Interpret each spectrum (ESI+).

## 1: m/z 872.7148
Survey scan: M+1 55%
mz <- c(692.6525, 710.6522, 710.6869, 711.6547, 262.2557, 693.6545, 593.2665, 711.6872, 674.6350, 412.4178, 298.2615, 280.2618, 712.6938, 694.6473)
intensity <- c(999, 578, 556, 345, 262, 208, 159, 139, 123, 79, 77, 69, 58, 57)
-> Ion C50H98NO10+, likely [M+H]+ of C50H97NO10; structure open. Class: Sphingolipids. Observed at 5.8 min. CE 20.

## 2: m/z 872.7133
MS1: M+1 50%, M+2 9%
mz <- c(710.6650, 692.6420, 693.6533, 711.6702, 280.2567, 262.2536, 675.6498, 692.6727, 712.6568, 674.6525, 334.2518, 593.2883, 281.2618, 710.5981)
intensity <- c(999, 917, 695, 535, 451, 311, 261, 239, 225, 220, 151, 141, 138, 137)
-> Ion C50H98NO10+, likely [M+H]+ of C50H97NO10; structure open. Class: Sphingolipids. Observed at 5.8 min. CE 20.

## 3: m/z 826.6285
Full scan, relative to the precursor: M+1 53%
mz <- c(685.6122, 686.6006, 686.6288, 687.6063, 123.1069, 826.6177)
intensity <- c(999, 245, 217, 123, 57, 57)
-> Level 3: PE 42:3 | C47H88NO8P | [M+H]+. Sum composition; the individual chains are not resolved. Observed at 5.8 min. CE 20.

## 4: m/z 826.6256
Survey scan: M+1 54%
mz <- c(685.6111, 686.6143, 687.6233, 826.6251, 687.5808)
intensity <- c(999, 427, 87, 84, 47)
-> Ion formula C47H89NO8P+; adduct and structure open. Class: Glycerophospholipids. Observed at 5.8 min. CE 20.

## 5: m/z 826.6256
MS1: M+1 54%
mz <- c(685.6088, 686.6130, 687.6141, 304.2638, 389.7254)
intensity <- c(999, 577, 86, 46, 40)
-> Ion formula C47H89NO8P+; adduct and structure open. Class: Glycerophospholipids. Observed at 5.8 min. CE 20.

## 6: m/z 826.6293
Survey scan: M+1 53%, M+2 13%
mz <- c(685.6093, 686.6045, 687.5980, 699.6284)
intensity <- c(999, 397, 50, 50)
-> PE 42:3, C47H88NO8P, [M+H]+; phosphatidylethanolamine by its class-specific fragments. Sum composition; the individual chains are not resolved. Observed at 5.8 min. CE 20.

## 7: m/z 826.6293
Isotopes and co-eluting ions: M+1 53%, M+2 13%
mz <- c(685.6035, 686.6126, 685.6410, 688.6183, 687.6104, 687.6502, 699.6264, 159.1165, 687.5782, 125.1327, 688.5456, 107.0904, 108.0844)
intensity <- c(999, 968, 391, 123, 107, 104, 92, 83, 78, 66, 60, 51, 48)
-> [M+H]+ of PE 42:3, C47H88NO8P (rule-based lipid annotation). Only the total of carbons and double bonds is known. Observed at 5.8 min. CE 20.

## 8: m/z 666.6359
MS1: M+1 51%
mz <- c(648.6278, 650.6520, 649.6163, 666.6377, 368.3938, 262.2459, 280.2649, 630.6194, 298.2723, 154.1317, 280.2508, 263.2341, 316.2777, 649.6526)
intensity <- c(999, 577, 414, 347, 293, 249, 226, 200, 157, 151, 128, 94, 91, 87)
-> Best ion formula, uncertain: C42H84NO4+. Class: Sphingolipids. Observed at 5.9 min. CE 20.

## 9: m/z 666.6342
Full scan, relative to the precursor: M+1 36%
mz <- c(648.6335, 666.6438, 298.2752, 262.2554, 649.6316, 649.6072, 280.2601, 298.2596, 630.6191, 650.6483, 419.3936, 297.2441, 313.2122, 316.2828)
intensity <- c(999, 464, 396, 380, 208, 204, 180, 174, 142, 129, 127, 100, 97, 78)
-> Ion C42H84NO4+, likely [M+H]+ of C42H83NO4; structure open. Class: Sphingolipids. Observed at 5.9 min. CE 20.

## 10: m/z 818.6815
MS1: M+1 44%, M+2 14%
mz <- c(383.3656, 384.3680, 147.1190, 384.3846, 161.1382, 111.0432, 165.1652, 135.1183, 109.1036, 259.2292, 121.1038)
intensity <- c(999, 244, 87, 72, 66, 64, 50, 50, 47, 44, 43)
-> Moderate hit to Glucopyranoside, (3beta,24R)-ergost-5-en-3-yl, 6-hexadecanoate, CCCCCCCCCCCCCCCC(=O)OCC1OC(OC2CCC3(C)C(=CCC4C3CCC3(C)C(C(C)CCC(C)C(C)C)CCC43)C2)C(O)C(O)C1O; C50H88O7 as [M+NH4]+. The formula is firmer than the structure. Chain, branch and double-bond positions are not determined. Compound class: Steroids and steroid derivatives. Observed at 6.0 min. CE 20.

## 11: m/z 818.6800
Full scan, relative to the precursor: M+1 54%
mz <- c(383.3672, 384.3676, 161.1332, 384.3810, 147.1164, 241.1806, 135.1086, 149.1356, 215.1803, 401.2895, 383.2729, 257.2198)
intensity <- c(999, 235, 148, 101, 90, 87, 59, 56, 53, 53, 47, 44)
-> C50H88O7, [M+NH4]+: Glucopyranoside, (3beta,24R)-ergost-5-en-3-yl, 6-hexadecanoate or an isomer (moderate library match). CCCCCCCCCCCCCCCC(=O)OCC1OC(OC2CCC3(C)C(=CCC4C3CCC3(C)C(C(C)CCC(C)C(C)C)CCC43)C2)C(O)C(O)C1O The spectrum does not place double bonds or branches. (Lipids and lipid-like molecules / Steroids and steroid derivatives). Observed at 6.0 min. CE 20.

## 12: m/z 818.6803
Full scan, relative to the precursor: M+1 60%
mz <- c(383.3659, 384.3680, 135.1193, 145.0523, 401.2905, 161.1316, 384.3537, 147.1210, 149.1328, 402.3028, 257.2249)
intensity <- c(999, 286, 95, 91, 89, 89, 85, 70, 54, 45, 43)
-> [M+NH4]+ of C50H88O7. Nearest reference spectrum Glucopyranoside, (3beta,24R)-ergost-5-en-3-yl, 6-hexadecanoate, CCCCCCCCCCCCCCCC(=O)OCC1OC(OC2CCC3(C)C(=CCC4C3CCC3(C)C(C(C)CCC(C)C(C)C)CCC43)C2)C(O)C(O)C1O; the fit is partial, so an isomer is as likely. Chain isomers are possible. Compound class: Lipids and lipid-like molecules > Steroids and steroid derivatives. Observed at 6.0 min. CE 20.

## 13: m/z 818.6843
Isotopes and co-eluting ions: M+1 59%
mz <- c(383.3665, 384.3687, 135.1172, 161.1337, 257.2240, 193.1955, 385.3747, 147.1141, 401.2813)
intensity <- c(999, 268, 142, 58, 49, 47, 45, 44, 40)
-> Level 3: C50H88O7 | [M+NH4]+ | Glucopyranoside, (3beta,24R)-ergost-5-en-3-yl, 6-hexadecanoate or isomer | CCCCCCCCCCCCCCCC(=O)OCC1OC(OC2CCC3(C)C(=CCC4C3CCC3(C)C(C(C)CCC(C)C(C)C)CCC43)C2)C(O)C(O)C1O Chain isomers are possible. Class: Lipids and lipid-like molecules / Steroids and steroid derivatives. Observed at 6.0 min. CE 20.

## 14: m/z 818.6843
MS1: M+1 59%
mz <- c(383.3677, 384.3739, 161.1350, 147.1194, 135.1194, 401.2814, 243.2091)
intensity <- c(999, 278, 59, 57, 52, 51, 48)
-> Formula C50H88O7, ion [M+NH4]+. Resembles Glucopyranoside, (3beta,24R)-ergost-5-en-3-yl, 6-hexadecanoate (CCCCCCCCCCCCCCCC(=O)OCC1OC(OC2CCC3(C)C(=CCC4C3CCC3(C)C(C(C)CCC(C)C(C)C)CCC43)C2)C(O)C(O)C1O) but not peak for peak; possibly an isomer. The spectrum does not place double bonds or branches. (Lipids and lipid-like molecules > Steroids and steroid derivatives). Observed at 6.0 min. CE 20.

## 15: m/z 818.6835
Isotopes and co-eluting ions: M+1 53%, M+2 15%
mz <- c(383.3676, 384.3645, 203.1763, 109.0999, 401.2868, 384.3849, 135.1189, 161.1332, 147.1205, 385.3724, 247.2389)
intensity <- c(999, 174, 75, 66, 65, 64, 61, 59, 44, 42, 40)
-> C50H88O7, [M+NH4]+: Glucopyranoside, (3beta,24R)-ergost-5-en-3-yl, 6-hexadecanoate or an isomer (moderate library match). C12(C)CCC(OC3OC(COC(=O)CCCCCCCCCCCCCCC)C(O)C(O)C3O)CC1=CCC1C2CCC2(C)C(C(C)CCC(C)C(C)C)CCC12 Branching and double-bond position are not determined by this spectrum. Class: Lipids and lipid-like molecules > Steroids and steroid derivatives. Observed at 6.0 min. CE 20.

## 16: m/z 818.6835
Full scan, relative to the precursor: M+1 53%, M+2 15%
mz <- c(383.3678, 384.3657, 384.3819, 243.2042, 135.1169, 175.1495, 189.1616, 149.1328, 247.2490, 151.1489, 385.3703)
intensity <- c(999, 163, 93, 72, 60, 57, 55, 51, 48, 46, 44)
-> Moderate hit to Glucopyranoside, (3beta,24R)-ergost-5-en-3-yl, 6-hexadecanoate, CCCCCCCCCCCCCCCC(=O)OCC1OC(OC2CCC3(C)C(=CCC4C3CCC3(C)C(C(C)CCC(C)C(C)C)CCC43)C2)C(O)C(O)C1O; C50H88O7 as [M+NH4]+. The formula is firmer than the structure. The spectrum does not place double bonds or branches. Belongs to Lipids and lipid-like molecules / Steroids and steroid derivatives. Observed at 6.1 min. CE 20.

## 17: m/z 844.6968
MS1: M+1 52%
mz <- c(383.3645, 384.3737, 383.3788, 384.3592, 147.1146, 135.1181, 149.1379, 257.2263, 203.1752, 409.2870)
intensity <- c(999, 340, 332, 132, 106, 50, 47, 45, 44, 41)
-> Ion formula C52H94NO7+; adduct and structure open. Class: Steroids and steroid derivatives. Observed at 6.1 min. CE 20.

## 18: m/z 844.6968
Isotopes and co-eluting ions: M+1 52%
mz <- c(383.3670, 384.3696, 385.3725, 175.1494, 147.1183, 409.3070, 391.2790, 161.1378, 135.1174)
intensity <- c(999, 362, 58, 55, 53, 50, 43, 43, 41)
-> CCCCCCCCC=CCCCCCCCC(=O)OCC1OC(OC2CCC3(C)C(=CCC4C3CCC3(C)C(C(C)CCC(C)C(C)C)CCC43)C2)C(O)C(O)C1O or a close isomer (C52H90O7, [M+NH4]+). Class: Steroids and steroid derivatives. Observed at 6.1 min. CE 20.
Ranked candidates for C52H90O7 [M+NH4]+: CCCCCCCCC=CCCCCCCCC(=O)OCC1OC(OC2CCC3(C)C(=CCC4C3CCC3(C)C(C(C)CCC(C)C(C)C)CCC43)C2)C(O)C(O)C1O (0.39) | CCCCCCCC=CCCCCCCCC(=O)OCC1OC(OC2CCC3(C)C(=CCC4C3CCC3(C)C(C(C)CCC(CC)C(C)C)CCC43)C2)C(O)C(O)C1O (0.05) | CCCCCCCCCC=CCCCCCCCC(=O)OCC1OC(OC2CCC3(C)C(=CCC4C3CCC3(C)C(C(C)CCCC(C)C)CCC43)C2)C(O)C(O)C1O (0.04) | none of these (0.52)

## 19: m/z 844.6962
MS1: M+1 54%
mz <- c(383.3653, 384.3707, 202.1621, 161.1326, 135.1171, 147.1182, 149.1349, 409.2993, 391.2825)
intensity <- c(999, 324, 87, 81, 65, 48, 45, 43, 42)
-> CCCCCCCCC=CCCCCCCCC(=O)OCC1OC(OC2CCC3(C)C(=CCC4C3CCC3(C)C(C(C)CCC(C)C(C)C)CCC43)C2)C(O)C(O)C1O or a close isomer (C52H90O7, [M+NH4]+). Class: Steroids and steroid derivatives. Observed at 6.1 min. CE 20.
Ranked candidates for C52H90O7 [M+NH4]+: CCCCCCCCC=CCCCCCCCC(=O)OCC1OC(OC2CCC3(C)C(=CCC4C3CCC3(C)C(C(C)CCC(C)C(C)C)CCC43)C2)C(O)C(O)C1O (0.38) | CCCCCCCC=CCCCCCCCC(=O)OCC1OC(OC2CCC3(C)C(=CCC4C3CCC3(C)C(C(C)CCC(CC)C(C)C)CCC43)C2)C(O)C(O)C1O (0.05) | CCCCCCCCCC=CCCCCCCCC(=O)OCC1OC(OC2CCC3(C)C(=CCC4C3CCC3(C)C(C(C)CCCC(C)C)CCC43)C2)C(O)C(O)C1O (0.04) | none of these (0.53)

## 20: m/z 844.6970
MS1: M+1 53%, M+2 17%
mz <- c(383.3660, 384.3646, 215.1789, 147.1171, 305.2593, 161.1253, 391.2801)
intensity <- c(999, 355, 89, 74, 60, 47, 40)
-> Ion formula C52H94NO7+; adduct and structure open. Class: Steroids and steroid derivatives. Observed at 6.1 min. CE 20.

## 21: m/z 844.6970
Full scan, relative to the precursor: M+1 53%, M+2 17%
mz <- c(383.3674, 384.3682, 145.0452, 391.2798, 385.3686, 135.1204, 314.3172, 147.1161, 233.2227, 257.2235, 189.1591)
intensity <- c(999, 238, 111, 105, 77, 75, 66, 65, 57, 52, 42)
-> CCCCCCCCC=CCCCCCCCC(=O)OCC1OC(OC2CCC3(C)C(=CCC4C3CCC3(C)C(C(C)CCC(C)C(C)C)CCC43)C2)C(O)C(O)C1O or a close isomer (C52H90O7, [M+NH4]+). Class: Steroids and steroid derivatives. Observed at 6.1 min. CE 20.
Ranked candidates for C52H90O7 [M+NH4]+: CCCCCCCCC=CCCCCCCCC(=O)OCC1OC(OC2CCC3(C)C(=CCC4C3CCC3(C)C(C(C)CCC(C)C(C)C)CCC43)C2)C(O)C(O)C1O (0.38) | CCCCCCCC=CCCCCCCCC(=O)OCC1OC(OC2CCC3(C)C(=CCC4C3CCC3(C)C(C(C)CCC(CC)C(C)C)CCC43)C2)C(O)C(O)C1O (0.05) | CCCCCCCCCC=CCCCCCCCC(=O)OCC1OC(OC2CCC3(C)C(=CCC4C3CCC3(C)C(C(C)CCCC(C)C)CCC43)C2)C(O)C(O)C1O (0.04) | none of these (0.53)

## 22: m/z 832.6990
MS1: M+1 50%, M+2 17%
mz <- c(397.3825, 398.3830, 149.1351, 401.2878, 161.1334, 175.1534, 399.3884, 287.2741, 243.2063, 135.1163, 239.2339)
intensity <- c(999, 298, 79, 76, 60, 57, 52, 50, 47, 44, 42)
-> [M+NH4]+ of Sitoindoside I (C51H90O7); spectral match. CCCCCCCCCCCCCCCC(=O)OCC1OC(OC2CCC3(C)C(=CCC4C3CCC3(C)C(C(C)CCC(CC)C(C)C)CCC43)C2)C(O)C(O)C1O Branching and double-bond position are not determined by this spectrum. Compound class: Lipids and lipid-like molecules / Steroids and steroid derivatives. Observed at 6.1 min. CE 20.

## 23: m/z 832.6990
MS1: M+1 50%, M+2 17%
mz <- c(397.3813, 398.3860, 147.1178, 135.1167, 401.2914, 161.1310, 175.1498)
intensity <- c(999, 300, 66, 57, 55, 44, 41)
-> [M+NH4]+, C51H90O7, CCCCCCCCCCCCCCCC(=O)OCC1OC(OC2CCC3(C)C(=CCC4C3CCC3(C)C(C(C)CCC(CC)C(C)C)CCC43)C2)C(O)C(O)C1O, Sitoindoside I [level 2] The spectrum does not place double bonds or branches. Class: Lipids and lipid-like molecules > Steroids and steroid derivatives. Observed at 6.2 min. CE 20.

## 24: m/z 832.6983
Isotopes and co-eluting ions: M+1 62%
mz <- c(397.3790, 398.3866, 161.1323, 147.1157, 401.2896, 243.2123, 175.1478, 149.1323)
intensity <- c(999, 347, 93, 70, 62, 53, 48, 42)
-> Neutral formula C51H90O7 ([M+NH4]+); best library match Sitoindoside I, SMILES CCCCCCCCCCCCCCCC(=O)OCC1OC(OC2CCC3(C)C(=CCC4C3CCC3(C)C(C(C)CCC(CC)C(C)C)CCC43)C2)C(O)C(O)C1O. Branching and double-bond position are not determined by this spectrum. (Lipids and lipid-like molecules / Steroids and steroid derivatives). Observed at 6.2 min. CE 20.

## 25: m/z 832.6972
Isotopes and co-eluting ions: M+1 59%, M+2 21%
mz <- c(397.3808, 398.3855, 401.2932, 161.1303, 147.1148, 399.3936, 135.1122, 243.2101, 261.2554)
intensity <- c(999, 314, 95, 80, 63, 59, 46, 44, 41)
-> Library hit: Sitoindoside I; C51H90O7; [M+NH4]+; CCCCCCCCCCCCCCCC(=O)OCC1OC(OC2CCC3(C)C(=CCC4C3CCC3(C)C(C(C)CCC(CC)C(C)C)CCC43)C2)C(O)C(O)C1O. Branching and double-bond position are not determined by this spectrum. Belongs to Steroids and steroid derivatives. Observed at 6.2 min. CE 20.

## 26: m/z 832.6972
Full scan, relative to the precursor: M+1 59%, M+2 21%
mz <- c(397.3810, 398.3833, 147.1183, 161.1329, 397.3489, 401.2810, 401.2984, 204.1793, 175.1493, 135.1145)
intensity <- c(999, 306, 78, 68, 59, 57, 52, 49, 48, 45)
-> C51H90O7, seen as [M+NH4]+. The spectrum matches Sitoindoside I, CCCCCCCCCCCCCCCC(=O)OCC1OC(OC2CCC3(C)C(=CCC4C3CCC3(C)C(C(C)CCC(CC)C(C)C)CCC43)C2)C(O)C(O)C1O (MSI level 2). Branching and double-bond position are not determined by this spectrum. Compound class: Steroids and steroid derivatives. Observed at 6.2 min. CE 20.

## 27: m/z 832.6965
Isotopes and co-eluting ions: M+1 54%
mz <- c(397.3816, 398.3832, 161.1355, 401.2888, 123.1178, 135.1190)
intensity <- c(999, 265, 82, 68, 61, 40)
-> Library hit: Sitoindoside I; C51H90O7; [M+NH4]+; C1CC2C(CC=C3CC(OC4OC(COC(=O)CCCCCCCCCCCCCCC)C(O)C(O)C4O)CCC32C)C2CCC(C(C)CCC(CC)C(C)C)C12C. Chain isomers are possible. Class: Steroids and steroid derivatives. Observed at 6.2 min. CE 20.

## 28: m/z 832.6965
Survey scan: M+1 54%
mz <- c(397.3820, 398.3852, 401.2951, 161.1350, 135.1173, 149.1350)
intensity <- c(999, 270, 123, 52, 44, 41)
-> Putatively Sitoindoside I (C51H90O7, [M+NH4]+): CCCCCCCCCCCCCCCC(=O)OCC1OC(OC2CCC3(C)C(=CCC4C3CCC3(C)C(C(C)CCC(CC)C(C)C)CCC43)C2)C(O)C(O)C1O Chain isomers are possible. Belongs to Lipids and lipid-like molecules / Steroids and steroid derivatives. Observed at 6.2 min. CE 20.

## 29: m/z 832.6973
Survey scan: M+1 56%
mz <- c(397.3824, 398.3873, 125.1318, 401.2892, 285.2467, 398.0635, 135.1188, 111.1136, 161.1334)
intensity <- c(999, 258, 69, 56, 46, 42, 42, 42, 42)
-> Formula C51H90O7, ion [M+NH4]+. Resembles Sitoindoside I (O(CC1OC(OC2CCC3(C)C(=CCC4C3CCC3(C)C(C(C)CCC(CC)C(C)C)CCC43)C2)C(O)C(O)C1O)C(=O)CCCCCCCCCCCCCCC) but not peak for peak; possibly an isomer. The spectrum does not place double bonds or branches. Belongs to Lipids and lipid-like molecules > Steroids and steroid derivatives. Observed at 6.2 min. CE 20.

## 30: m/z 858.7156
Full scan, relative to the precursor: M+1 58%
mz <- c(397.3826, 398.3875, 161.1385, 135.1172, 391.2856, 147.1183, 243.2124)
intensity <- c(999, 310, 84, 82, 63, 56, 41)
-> Sitoindoside II, CCCCCCCCC=CCCCCCCCC(=O)OCC1OC(OC2CCC3(C)C(=CCC4C3CCC3(C)C(C(C)CCC(CC)C(C)C)CCC43)C2)C(O)C(O)C1O or a close isomer (C53H92O7, [M+NH4]+). Class: Steroids and steroid derivatives. Observed at 6.2 min. CE 20.
Ranked candidates for C53H92O7 [M+NH4]+: Sitoindoside II, CCCCCCCCC=CCCCCCCCC(=O)OCC1OC(OC2CCC3(C)C(=CCC4C3CCC3(C)C(C(C)CCC(CC)C(C)C)CCC43)C2)C(O)C(O)C1O (0.40) | none of these (0.60)

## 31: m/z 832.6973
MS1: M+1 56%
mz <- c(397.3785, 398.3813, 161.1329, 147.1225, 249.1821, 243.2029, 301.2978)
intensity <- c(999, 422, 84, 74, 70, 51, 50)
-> Ion formula C51H94NO7+; adduct and structure open. Class: Steroids and steroid derivatives. Observed at 6.2 min. CE 20.

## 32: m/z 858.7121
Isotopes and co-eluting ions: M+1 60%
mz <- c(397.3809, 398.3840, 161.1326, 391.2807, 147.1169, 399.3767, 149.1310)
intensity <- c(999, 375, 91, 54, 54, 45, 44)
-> Sitoindoside II, CCCCCCCCC=CCCCCCCCC(=O)OCC1OC(OC2CCC3(C)C(=CCC4C3CCC3(C)C(C(C)CCC(CC)C(C)C)CCC43)C2)C(O)C(O)C1O or a close isomer (C53H92O7, [M+NH4]+). Class: Steroids and steroid derivatives. Observed at 6.2 min. CE 20.
Ranked candidates for C53H92O7 [M+NH4]+: Sitoindoside II, CCCCCCCCC=CCCCCCCCC(=O)OCC1OC(OC2CCC3(C)C(=CCC4C3CCC3(C)C(C(C)CCC(CC)C(C)C)CCC43)C2)C(O)C(O)C1O (0.36) | none of these (0.64)

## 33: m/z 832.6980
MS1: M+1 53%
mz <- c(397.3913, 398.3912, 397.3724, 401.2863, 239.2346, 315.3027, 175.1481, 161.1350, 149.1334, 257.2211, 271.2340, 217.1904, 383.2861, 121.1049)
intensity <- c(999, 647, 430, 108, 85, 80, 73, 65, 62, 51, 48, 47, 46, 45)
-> Ion formula C51H94NO7+; adduct and structure open. Class: Steroids and steroid derivatives. Observed at 6.2 min. CE 20.

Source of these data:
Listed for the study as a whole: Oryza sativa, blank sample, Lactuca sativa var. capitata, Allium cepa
Acquired on: Waters Xevo G2 Q-Tof
Run details: organism: Eutrema japonicum; tissue: leaf, stem
Dataset: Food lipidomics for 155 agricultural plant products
